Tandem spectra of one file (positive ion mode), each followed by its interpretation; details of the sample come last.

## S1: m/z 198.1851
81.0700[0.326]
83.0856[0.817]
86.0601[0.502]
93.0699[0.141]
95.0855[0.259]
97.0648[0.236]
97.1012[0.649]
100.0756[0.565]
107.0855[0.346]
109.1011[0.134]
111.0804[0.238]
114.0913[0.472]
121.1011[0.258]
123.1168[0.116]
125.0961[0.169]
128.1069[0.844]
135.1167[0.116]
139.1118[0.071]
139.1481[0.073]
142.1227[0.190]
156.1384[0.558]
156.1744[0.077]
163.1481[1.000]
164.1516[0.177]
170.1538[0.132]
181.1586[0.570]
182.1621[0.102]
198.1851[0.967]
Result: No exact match. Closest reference: 3-hydroxylauric acid, CCCCCCCCCC(O)CC(=O)O ([M+H-H2O]+ 199.1693), shifted by -0.9840 (+HN -O). That gives C12H24NO+. Probably O replaced by NH (such as acid to amide); the site is not known. The formula is firmer than the structure. Eluted at 7.8 min.

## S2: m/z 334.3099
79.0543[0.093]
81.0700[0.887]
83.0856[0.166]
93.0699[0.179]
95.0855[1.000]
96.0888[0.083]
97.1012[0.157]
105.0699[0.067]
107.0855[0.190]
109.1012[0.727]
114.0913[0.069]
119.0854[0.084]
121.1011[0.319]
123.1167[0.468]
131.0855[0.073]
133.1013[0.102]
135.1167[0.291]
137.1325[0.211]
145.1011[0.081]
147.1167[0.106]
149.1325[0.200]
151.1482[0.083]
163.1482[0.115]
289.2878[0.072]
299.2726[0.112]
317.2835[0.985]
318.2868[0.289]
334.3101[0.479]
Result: Assigned ions: 317.2835 C22H37O+, 109.1012 C8H13+, 95.0855 C7H11+, 81.0700 C6H9+. Best ion formula, uncertain: C22H40NO+. Confidence 0.80. Eluted at 7.8 min.

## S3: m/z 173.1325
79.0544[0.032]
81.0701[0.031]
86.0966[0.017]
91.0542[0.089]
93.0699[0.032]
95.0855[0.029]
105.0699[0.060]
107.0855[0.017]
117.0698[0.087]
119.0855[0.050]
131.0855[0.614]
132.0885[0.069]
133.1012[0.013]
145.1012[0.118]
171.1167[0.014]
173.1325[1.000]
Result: Composition C13H17+; not identified further. Confidence 0.99. Eluted at 7.8 min.

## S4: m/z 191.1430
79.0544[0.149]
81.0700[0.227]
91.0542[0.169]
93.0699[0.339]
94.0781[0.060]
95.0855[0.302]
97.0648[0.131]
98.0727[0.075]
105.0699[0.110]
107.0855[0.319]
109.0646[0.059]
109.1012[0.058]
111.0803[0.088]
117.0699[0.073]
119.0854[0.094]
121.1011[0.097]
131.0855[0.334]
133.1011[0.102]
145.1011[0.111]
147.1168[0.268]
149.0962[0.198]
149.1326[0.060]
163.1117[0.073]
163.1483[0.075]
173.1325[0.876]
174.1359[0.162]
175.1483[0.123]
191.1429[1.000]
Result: Composition C13H19O+; not identified further. Confidence 1.00. Eluted at 7.8 min.

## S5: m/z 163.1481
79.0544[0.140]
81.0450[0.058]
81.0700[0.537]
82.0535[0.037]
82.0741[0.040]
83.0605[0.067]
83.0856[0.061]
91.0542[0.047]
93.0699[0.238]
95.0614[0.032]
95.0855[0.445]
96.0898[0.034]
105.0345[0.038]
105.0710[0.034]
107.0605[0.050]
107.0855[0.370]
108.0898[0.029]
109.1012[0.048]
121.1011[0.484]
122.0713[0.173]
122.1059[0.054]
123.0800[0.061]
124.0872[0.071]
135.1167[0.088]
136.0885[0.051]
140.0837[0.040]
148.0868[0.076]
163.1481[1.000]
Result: Assigned ions: 95.0855 C7H11+, 81.0700 C6H9+. Composition C12H19+; not identified further. Confidence 1.00. Eluted at 7.8 min.

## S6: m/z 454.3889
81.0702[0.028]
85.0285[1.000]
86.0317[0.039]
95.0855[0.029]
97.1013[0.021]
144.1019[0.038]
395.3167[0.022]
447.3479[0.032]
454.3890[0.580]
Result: CAR 20:1, C27H51NO4, [M+H]+; acylcarnitine by its class-specific fragments. Eluted at 7.8 min.

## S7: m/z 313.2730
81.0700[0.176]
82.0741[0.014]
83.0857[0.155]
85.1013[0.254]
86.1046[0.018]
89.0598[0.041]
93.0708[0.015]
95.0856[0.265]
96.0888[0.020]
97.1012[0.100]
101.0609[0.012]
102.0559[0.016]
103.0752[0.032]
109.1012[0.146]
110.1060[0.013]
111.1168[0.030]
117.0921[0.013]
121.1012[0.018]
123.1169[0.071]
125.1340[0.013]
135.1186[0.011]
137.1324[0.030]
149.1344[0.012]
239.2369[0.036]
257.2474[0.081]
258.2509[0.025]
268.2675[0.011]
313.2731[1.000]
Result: Composition C19H37O3+; not identified further. Likely class: Glycerolipids. May be an in-source fragment. Confidence 1.00. Eluted at 7.8 min.

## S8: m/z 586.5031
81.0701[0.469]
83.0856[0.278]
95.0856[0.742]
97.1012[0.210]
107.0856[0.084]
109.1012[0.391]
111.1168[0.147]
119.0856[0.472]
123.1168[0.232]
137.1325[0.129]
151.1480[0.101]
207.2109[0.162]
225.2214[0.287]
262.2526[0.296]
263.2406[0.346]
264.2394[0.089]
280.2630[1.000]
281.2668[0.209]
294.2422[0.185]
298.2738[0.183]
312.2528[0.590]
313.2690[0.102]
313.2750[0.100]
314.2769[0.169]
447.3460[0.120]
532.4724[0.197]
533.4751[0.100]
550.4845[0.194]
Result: Composition C34H68NO6+; not identified further. Confidence 0.99. Eluted at 7.9 min.

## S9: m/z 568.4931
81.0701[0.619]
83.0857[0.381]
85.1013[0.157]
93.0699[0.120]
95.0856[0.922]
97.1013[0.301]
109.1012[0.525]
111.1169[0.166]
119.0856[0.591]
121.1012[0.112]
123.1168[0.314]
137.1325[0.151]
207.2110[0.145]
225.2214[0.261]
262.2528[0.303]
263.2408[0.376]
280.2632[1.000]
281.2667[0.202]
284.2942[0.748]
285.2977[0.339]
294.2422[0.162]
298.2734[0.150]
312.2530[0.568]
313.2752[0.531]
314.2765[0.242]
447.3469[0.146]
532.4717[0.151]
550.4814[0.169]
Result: Peaks explained: 284.2942 C18H38NO+, 280.2632 C18H34NO+, 95.0856 C7H11+, 81.0701 C6H9+. Likely formula C34H65NO5 ([M+H]+, ion C34H66NO5+). Confidence 0.96. Eluted at 7.9 min.

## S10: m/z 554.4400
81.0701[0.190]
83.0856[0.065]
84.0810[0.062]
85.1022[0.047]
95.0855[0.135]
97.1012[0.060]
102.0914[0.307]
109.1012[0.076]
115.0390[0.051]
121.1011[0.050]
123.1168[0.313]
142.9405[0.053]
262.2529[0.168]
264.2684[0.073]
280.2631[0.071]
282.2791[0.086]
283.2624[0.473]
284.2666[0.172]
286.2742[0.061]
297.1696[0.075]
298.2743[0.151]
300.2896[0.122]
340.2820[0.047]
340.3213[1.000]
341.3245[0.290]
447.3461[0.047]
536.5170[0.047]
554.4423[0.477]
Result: Composition C32H60NO6+; not identified further. Confidence 0.96. Eluted at 7.9 min.

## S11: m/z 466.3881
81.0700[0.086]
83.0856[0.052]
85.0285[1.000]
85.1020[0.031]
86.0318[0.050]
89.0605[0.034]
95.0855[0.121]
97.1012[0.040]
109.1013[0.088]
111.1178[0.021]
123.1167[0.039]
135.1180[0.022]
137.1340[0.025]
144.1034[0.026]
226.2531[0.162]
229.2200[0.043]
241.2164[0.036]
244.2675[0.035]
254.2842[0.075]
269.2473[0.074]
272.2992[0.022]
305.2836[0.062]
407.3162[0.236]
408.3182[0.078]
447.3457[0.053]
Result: Lipid: CAR 21:2 (C28H51NO4, [M+H]+). Eluted at 7.9 min.

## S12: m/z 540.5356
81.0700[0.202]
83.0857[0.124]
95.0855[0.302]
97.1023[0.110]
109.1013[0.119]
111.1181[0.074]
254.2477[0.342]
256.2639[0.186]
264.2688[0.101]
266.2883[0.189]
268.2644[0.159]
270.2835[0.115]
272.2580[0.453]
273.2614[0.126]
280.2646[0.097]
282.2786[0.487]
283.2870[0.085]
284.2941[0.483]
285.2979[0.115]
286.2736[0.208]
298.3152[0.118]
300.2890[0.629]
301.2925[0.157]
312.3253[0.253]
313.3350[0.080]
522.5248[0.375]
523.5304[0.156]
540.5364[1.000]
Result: Best ion formula, uncertain: C34H70NO3+. Confidence 0.81. Eluted at 7.9 min.

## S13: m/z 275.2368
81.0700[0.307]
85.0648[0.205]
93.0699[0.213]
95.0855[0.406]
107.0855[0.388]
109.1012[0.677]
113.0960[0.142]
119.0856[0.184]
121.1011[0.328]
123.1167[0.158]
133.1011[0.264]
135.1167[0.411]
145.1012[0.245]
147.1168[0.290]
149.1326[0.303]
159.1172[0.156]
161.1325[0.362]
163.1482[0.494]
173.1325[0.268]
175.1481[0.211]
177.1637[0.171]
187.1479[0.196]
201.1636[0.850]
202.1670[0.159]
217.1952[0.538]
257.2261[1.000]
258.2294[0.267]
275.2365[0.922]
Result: Fragment formulas: 257.2261 C19H29+, 217.1952 C16H25+, 201.1636 C15H21+, 109.1012 C8H13+. Composition C19H31O+; not identified further. Confidence 1.00. Eluted at 8.0 min.

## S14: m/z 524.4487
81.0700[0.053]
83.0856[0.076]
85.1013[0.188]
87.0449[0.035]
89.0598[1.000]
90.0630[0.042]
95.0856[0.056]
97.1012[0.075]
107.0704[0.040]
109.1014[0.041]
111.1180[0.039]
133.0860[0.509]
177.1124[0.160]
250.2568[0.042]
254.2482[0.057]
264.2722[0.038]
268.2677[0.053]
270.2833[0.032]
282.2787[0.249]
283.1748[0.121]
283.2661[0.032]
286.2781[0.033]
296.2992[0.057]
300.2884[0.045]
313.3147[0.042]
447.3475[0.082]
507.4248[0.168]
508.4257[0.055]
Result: Composition C28H62NO7+; not identified further. Confidence 1.00. Eluted at 8.0 min.

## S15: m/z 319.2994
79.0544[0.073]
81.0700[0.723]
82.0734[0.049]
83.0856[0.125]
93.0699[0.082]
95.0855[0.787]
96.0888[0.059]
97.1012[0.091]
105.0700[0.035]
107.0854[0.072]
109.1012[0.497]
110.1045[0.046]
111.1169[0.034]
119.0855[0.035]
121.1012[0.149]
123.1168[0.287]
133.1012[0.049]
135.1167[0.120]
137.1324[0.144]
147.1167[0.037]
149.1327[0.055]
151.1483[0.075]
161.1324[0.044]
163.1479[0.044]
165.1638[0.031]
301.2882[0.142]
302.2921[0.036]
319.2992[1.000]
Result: Composition C22H39O+; not identified further. Confidence 1.00. Eluted at 8.0 min.

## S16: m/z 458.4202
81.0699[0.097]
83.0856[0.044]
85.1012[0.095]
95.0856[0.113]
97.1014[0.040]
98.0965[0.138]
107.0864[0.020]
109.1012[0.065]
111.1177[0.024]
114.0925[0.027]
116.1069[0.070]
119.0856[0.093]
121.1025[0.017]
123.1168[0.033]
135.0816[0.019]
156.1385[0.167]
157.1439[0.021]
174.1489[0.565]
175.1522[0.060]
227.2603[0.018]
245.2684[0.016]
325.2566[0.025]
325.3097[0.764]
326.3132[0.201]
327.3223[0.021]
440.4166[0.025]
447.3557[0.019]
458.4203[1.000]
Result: Likely formula C27H55NO4 ([M+H]+, ion C27H56NO4+). Confidence 0.97. Eluted at 8.1 min.

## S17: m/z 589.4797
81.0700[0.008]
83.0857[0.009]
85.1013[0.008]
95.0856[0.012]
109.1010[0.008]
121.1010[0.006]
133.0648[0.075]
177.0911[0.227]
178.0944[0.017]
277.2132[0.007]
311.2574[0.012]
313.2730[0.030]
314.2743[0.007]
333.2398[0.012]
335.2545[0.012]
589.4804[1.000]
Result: Likely formula C35H66O5 ([M+Na]+, ion C35H66NaO5+). Likely class: Glycerolipids. Confidence 0.98. Eluted at 8.1 min.

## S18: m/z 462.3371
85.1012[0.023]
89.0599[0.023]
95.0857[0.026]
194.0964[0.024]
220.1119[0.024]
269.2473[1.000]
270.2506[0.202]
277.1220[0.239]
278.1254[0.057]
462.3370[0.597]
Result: Main product ions: 277.1220 C19H17O2+, 269.2473 C17H33O2+. Composition C31H44NO2+; not identified further. Confidence 1.00. Eluted at 8.1 min.
Chance of each structure for C31H40O2 [M+NH4]+: 14% Menaquinone-4, CC(C)=CCCC(C)=CCCC(C)=CCCC(C)=CCC1=C(C)C(=O)c2ccccc2C1=O; 86% other

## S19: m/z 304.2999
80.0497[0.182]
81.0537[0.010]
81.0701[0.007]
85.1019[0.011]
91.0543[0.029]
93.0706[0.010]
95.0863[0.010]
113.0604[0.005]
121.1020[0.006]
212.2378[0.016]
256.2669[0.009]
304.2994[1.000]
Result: Peaks explained: 212.2378 C14H30N+, 91.0543 C7H7+, 85.1019 C6H13+, 80.0497 C5H6N+. Composition C21H38N+; not identified further. Confidence 1.00. Eluted at 8.1 min.

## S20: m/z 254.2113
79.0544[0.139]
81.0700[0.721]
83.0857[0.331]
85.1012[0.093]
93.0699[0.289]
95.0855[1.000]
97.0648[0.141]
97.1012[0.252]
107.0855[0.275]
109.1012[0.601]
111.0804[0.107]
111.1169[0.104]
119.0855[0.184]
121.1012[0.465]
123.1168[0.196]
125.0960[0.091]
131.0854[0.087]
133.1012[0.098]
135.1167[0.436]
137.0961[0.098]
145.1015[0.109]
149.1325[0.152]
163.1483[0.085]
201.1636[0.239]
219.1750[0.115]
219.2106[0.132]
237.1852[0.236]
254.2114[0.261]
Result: Peaks explained: 109.1012 C8H13+, 107.0855 C8H11+, 95.0855 C7H11+, 93.0699 C7H9+, 83.0857 C6H11+, 81.0700 C6H9+. Composition C15H28NO2+; not identified further. Confidence 0.97. Eluted at 8.2 min.

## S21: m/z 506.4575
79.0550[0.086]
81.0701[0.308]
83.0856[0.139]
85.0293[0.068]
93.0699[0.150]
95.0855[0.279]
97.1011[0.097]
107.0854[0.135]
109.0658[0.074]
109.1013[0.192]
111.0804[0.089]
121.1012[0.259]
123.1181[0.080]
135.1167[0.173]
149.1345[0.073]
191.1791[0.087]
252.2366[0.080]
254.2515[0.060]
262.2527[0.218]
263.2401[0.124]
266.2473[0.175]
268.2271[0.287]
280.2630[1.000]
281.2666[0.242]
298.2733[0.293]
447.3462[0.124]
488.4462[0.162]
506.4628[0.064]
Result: Best ion formula, uncertain: C32H60NO3+. Confidence 0.53. Eluted at 8.2 min.

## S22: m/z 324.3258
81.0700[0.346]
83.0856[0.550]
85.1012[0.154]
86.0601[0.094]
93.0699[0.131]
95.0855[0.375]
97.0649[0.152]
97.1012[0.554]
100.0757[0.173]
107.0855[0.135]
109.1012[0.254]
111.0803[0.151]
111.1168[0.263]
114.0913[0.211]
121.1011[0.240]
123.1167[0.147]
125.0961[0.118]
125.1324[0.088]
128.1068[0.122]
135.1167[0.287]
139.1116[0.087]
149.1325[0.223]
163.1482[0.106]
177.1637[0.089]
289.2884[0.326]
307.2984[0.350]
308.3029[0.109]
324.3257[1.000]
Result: Fragment formulas: 97.1012 C7H13+, 95.0855 C7H11+, 83.0856 C6H11+. Composition C21H42NO+; not identified further. Confidence 1.00. Eluted at 8.2 min.

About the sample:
Organisms in the study include: Homo sapiens, Propionibacterium acnes
MS platform: Q Exactive
Study design: Hair follicle extracts were analysed to detect propimycin, a cyclic peptide potentially produced by Propionibacterium acnes in skin pores. Untargeted LC-MS was combined with targeted analysis. Samples include patient follicle extracts, colony samples, blanks and standards.
Preparation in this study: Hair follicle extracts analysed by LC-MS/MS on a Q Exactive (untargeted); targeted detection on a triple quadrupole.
Material: hair follicle extract
Data set: hair follicles propimycin detection
